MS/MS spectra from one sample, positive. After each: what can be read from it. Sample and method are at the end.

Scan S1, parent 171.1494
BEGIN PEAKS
55.055 27
57.070 217 "C4H9+"
59.991 80
72.045 82 "C3H6NO+"
72.081 38
83.086 31
89.071 136 "C3H9N2O+"
100.112 999 "C6H14N+"
101.116 42
111.081 26
116.053 76
128.144 73 "C8H18N+"
130.967 24
131.930 20
148.977 27
171.149 150 "C9H19N2O+ (precursor)"
END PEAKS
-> C9H19N2O+; most likely C9H18N2O as [M+H]+. No structure assigned. Elutes at 6.7 min.

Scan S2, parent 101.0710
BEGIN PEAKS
56.965 26
59.061 999 "C2H7N2+"
60.045 302 "C2H6NO+"
74.097 23
101.071 54 "C4H9N2O+ (precursor)"
END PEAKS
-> Composition C4H9N2O+; not identified further. Likely class: Carboxylic acids and derivatives. Elutes at 6.8 min.

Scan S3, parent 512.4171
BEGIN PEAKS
87.044 28
89.060 999 "C4H9O2+"
90.063 39
133.086 641 "C6H13O3+"
134.090 55
177.113 121 "C8H17O4+"
239.149 34
283.175 24
327.202 246 "C14H31O8+"
328.205 40
END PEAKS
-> C26H58NO8+; most likely C26H54O8 as [M+NH4]+. No structure assigned. Likely class: Organooxygen compounds. Elutes at 6.9 min.
Candidates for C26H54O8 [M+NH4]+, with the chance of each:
Dodecylheptaglycol, CCCCCCCCCCCCOCCOCCOCCOCCOCCOCCOCCO (30%)
CCCCCCCCCCC(C)OCCOCCOCCOCCOCCOCCOCCO (in silico) (5%)
none of these (65%)

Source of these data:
Acquired on: Q Exactive
Study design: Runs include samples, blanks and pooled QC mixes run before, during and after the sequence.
Study: Laboratory UC Berkeley Metabolomics
Accession: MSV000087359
